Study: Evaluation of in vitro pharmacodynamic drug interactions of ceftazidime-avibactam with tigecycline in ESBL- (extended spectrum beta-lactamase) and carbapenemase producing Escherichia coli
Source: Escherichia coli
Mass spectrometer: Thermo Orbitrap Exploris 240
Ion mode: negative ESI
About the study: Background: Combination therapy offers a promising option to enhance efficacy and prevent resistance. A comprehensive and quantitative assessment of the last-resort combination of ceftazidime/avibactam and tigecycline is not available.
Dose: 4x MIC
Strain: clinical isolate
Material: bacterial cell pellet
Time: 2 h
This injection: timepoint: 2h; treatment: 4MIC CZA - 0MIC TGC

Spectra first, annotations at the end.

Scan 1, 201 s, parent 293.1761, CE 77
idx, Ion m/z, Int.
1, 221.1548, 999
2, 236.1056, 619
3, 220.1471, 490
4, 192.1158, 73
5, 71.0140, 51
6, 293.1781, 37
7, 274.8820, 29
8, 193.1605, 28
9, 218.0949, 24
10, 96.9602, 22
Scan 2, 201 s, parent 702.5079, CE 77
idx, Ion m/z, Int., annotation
1, 267.2331, 999, C17H31O2-
2, 255.2332, 362, C16H31O2-
3, 78.9591, 164, O3P-
4, 140.0121, 59, C2H7NO4P-
5, 253.2182, 47, C16H29O2-
6, 281.2486, 30, 
7, 196.0379, 29, 
8, 452.2785, 24, 
Scan 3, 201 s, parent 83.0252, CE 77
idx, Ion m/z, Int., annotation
1, 83.0253, 999, C3H3N2O- precursor
2, 41.0145, 446, 
3, 40.0068, 134, 
4, 68.0017, 99, C2N2O-•
Scan 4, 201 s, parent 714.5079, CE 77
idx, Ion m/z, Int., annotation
1, 253.2176, 999, C16H29O2-
2, 281.2489, 524, C18H33O2-
3, 78.9592, 215, O3P-
4, 267.2341, 89, C17H31O2-
5, 140.0121, 68, C2H7NO4P-
6, 196.0382, 42, C5H11NO5P-
7, 253.1827, 25, 
Scan 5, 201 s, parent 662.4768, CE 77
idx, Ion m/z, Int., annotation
1, 227.2018, 999, C14H27O2-
2, 255.2330, 351, C16H31O2-
3, 78.9592, 155, O3P-
4, 140.0124, 45, C2H7NO4P-
5, 196.0384, 35, 
Scan 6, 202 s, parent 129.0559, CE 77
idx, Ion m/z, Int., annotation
1, 129.0563, 999, C6H9O3- precursor
2, 111.0454, 490, C6H7O2- loss of H2O
3, 85.0660, 236, C5H9O- loss of CO2
4, 57.0347, 140, C3H5O- loss of C3H4O2
5, 83.0506, 100, C5H7O- loss of CH2O2
6, 60.0793, 79, 
Scan 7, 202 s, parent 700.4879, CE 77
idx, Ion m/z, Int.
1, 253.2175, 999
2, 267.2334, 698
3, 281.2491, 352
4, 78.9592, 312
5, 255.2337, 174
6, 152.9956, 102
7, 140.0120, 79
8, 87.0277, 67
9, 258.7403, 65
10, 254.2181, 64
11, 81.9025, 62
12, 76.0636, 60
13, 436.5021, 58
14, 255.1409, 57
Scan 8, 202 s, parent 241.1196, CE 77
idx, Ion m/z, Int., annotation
1, 197.1300, 999, C10H17N2O2- loss of CO2
2, 241.1196, 368, C11H17N2O4- precursor
3, 82.0299, 225, C4H4NO- loss of C7H13NO3
4, 141.1041, 156, C7H13N2O- loss of C4H4O3
5, 102.9327, 99, 
6, 120.0685, 93, 
Scan 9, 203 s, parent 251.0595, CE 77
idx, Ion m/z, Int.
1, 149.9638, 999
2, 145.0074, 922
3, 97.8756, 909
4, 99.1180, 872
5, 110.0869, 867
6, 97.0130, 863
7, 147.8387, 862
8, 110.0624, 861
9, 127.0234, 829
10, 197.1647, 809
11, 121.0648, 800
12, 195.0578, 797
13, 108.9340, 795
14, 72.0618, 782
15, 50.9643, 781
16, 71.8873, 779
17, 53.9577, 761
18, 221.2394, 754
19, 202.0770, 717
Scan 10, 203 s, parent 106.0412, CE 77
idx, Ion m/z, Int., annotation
1, 106.0413, 999, C5H4N3- precursor
2, 41.0146, 374, 
3, 65.0147, 112, C3HN2- loss of C2H3N
4, 64.0191, 31, C4H2N- loss of CH2N2
5, 100.9817, 29, 
Scan 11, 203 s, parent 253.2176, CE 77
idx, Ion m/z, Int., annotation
1, 253.2174, 999, C16H29O2- precursor
2, 209.1544, 79, C13H21O2- loss of C3H8
3, 134.8451, 26, 
4, 68.0905, 26, 
5, 64.8977, 25, 
Scan 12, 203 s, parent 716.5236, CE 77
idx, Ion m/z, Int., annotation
1, 281.2487, 999, C18H33O2-
2, 255.2330, 379, C16H31O2-
3, 78.9592, 167, O3P-
4, 253.2174, 61, C16H29O2-
5, 140.0120, 56, C2H7NO4P-
6, 196.0377, 32, 
7, 452.2820, 21, 
8, 254.2213, 21, 
Scan 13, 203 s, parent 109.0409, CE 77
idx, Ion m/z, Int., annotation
1, 67.0303, 999, C3H3N2- loss of C2H2O
2, 109.0410, 476, C5H5N2O- precursor
3, 82.0303, 203, C4H4NO- loss of HCN
4, 58.0299, 189, 
5, 41.9986, 104, CNO- loss of C4H5N
6, 50.0037, 97, C3N- loss of C2H5NO
7, 78.9930, 69, 
Scan 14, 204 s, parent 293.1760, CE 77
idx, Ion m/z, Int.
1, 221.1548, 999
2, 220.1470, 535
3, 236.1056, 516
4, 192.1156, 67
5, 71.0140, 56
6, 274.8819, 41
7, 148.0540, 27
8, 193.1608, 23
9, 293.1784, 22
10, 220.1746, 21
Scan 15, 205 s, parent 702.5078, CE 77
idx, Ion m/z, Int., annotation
1, 267.2331, 999, C17H31O2-
2, 255.2330, 390, C16H31O2-
3, 78.9591, 184, O3P-
4, 140.0119, 62, C2H7NO4P-
5, 253.2176, 48, C16H29O2-
6, 281.2488, 34, 
7, 196.0382, 27, 
8, 269.2486, 23, 
Scan 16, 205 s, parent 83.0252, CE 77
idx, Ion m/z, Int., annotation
1, 83.0252, 999, C3H3N2O- precursor
2, 41.0146, 293, 
3, 41.9986, 59, CNO- loss of C2H3N
4, 40.0067, 49, 
5, 68.0019, 48, C2N2O-•
6, 64.8848, 32, 
Scan 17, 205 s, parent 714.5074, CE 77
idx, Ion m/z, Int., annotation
1, 253.2173, 999, C16H29O2-
2, 281.2485, 500, C18H33O2-
3, 78.9591, 196, O3P-
4, 267.2327, 80, C17H31O2-
5, 140.0120, 62, C2H7NO4P-
6, 196.0381, 33, 
7, 253.1824, 27, 
8, 253.2519, 27, 
9, 478.2930, 24, 
Scan 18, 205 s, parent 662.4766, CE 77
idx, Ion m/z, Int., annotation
1, 227.2019, 999, C14H27O2-
2, 255.2330, 380, C16H31O2-
3, 78.9591, 152, O3P-
4, 140.0126, 65, C2H7NO4P-
5, 196.0378, 27, 
6, 241.2177, 27, 
Scan 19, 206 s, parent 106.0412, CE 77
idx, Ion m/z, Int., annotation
1, 106.0413, 999, C5H4N3- precursor
2, 41.0146, 248, 
3, 65.0146, 55, C3HN2- loss of C2H3N
4, 64.0194, 41, C4H2N- loss of CH2N2
Scan 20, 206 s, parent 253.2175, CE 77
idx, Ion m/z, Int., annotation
1, 253.2176, 999, C16H29O2- precursor
2, 209.1554, 97, C13H21O2- loss of C3H8
3, 193.1645, 29, 
4, 217.0651, 26, 
Scan 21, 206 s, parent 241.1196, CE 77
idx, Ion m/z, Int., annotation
1, 197.1294, 999, C10H17N2O2- loss of CO2
2, 241.1197, 425, C11H17N2O4- precursor
3, 82.0302, 278, C4H4NO- loss of C7H13NO3
4, 141.1034, 239, C7H13N2O- loss of C4H4O3
5, 182.0323, 110, 
Scan 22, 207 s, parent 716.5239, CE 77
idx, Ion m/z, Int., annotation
1, 281.2487, 999, C18H33O2-
2, 255.2332, 364, C16H31O2-
3, 78.9591, 161, O3P-
4, 253.2180, 66, C16H29O2-
5, 140.0118, 53, C2H7NO4P-
6, 196.0386, 36, 
7, 254.2190, 36, 
Scan 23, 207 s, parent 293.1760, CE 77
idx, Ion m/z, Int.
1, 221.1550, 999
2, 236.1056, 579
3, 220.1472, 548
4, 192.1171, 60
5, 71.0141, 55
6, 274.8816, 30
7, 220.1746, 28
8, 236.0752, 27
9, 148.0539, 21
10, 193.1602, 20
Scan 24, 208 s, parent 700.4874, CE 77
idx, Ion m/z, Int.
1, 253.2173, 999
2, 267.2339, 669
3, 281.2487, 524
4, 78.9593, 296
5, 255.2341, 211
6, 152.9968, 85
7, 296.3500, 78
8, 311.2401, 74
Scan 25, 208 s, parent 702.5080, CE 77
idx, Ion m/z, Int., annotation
1, 267.2332, 999, C17H31O2-
2, 255.2332, 368, C16H31O2-
3, 78.9592, 156, O3P-
4, 140.0120, 52, C2H7NO4P-
5, 253.2182, 46, C16H29O2-
6, 281.2485, 32, 
7, 196.0380, 22, 
8, 452.2762, 21, 

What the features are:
1 (293.1761): Unknown.
2 (702.5079): Head-group and chain ions give phosphatidylethanolamine: PE 16:0_17:1, C38H74NO8P, [M-H]-.
3 (83.0252): Likely formula C3H4N2O ([M-H]-, ion C3H3N2O-).
Ranked candidates for C3H4N2O [M-H]-: N-cyanoacetamide, CC(=O)NC#N 0.43 | something else 0.57
4 (714.5079): PE 16:1_18:1, C39H74NO8P, [M-H]-; phosphatidylethanolamine by its class-specific fragments.
5 (662.4768): Head-group and chain ions give phosphatidylethanolamine: PE 14:0_16:0, C35H70NO8P, [M-H]-.
6 (129.0559): The ion is C6H9O3-.
7 (700.4879): No annotation.
8 (241.1196): Likely formula C11H18N2O4 ([M-H]-, ion C11H17N2O4-).
Ranked candidates for C11H18N2O4 [M-H]-: Pyroglutamylleucine, CC(C)CC(NC(=O)C1CCC(=O)N1)C(=O)O 0.41 | PyroglutamylIsoleucine, CCC(C)C(NC(=O)C1CCC(=O)N1)C(=O)O 0.28 | 2-[(5-oxopyrrolidine-2-carbonyl)amino]hexanoic acid, CCCCC(NC(=O)C1CCC(=O)N1)C(=O)O 0.05 | something else 0.26
9 (251.0595): No annotation.
10 (106.0412): Likely formula C5H5N3 ([M-H]-, ion C5H4N3-).
Ranked candidates for C5H5N3 [M-H]-: 5-ethynyl-1H-imidazol-2-amine, C#Cc1cnc(N)[nH]1 0.11 | CC(CC#N)=NC#N (in silico) 0.04 | something else 0.85
11 (253.2176): The ion is C16H29O2-. Possibly formed in the source.
12 (716.5236): Lipid: PE 16:0_18:1 (C39H76NO8P, [M-H]-).
13 (109.0409): Likely formula C5H6N2O ([M-H]-, ion C5H5N2O-).
Ranked candidates for C5H6N2O [M-H]-: N-[(Z)-2-cyanoethenyl]acetamide, CC(=O)NC=CC#N 0.36 | N-(1-cyanoethenyl)acetamide, C=C(C#N)NC(C)=O 0.12 | 1-Acetylimidazole, CC(=O)n1ccnc1 0.04 | something else 0.48
14 (293.1760): Not annotated.
15 (702.5078): PE 16:0_17:1, C38H74NO8P, [M-H]-; phosphatidylethanolamine by its class-specific fragments.
16 (83.0252): Likely formula C3H4N2O ([M-H]-, ion C3H3N2O-).
Ranked candidates for C3H4N2O [M-H]-: N-cyanoacetamide, CC(=O)NC#N 0.43 | something else 0.57
17 (714.5074): Fragments are those of a phosphatidylethanolamine. Mass fits PE 16:1_18:1, C39H74NO8P, as [M-H]-.
18 (662.4766): phosphatidylethanolamine; PE 14:0_16:0; C35H70NO8P; [M-H]-.
19 (106.0412): Likely formula C5H5N3 ([M-H]-, ion C5H4N3-).
Ranked candidates for C5H5N3 [M-H]-: 5-ethynyl-1H-imidazol-2-amine, C#Cc1cnc(N)[nH]1 0.11 | CC(CC#N)=NC#N (in silico) 0.04 | something else 0.85
20 (253.2175): The ion is C16H29O2-. Possibly formed in the source.
21 (241.1196): Likely formula C11H18N2O4 ([M-H]-, ion C11H17N2O4-).
Ranked candidates for C11H18N2O4 [M-H]-: Pyroglutamylleucine, CC(C)CC(NC(=O)C1CCC(=O)N1)C(=O)O 0.41 | PyroglutamylIsoleucine, CCC(C)C(NC(=O)C1CCC(=O)N1)C(=O)O 0.28 | 2-[(5-oxopyrrolidine-2-carbonyl)amino]hexanoic acid, CCCCC(NC(=O)C1CCC(=O)N1)C(=O)O 0.05 | something else 0.26
22 (716.5239): [M-H]- of PE 16:0_18:1, C39H76NO8P (rule-based lipid annotation).
23 (293.1760): Not annotated.
24 (700.4874): No confident match or formula.
25 (702.5080): phosphatidylethanolamine; PE 16:0_17:1; C38H74NO8P; [M-H]-. Double-bond positions are not determined.
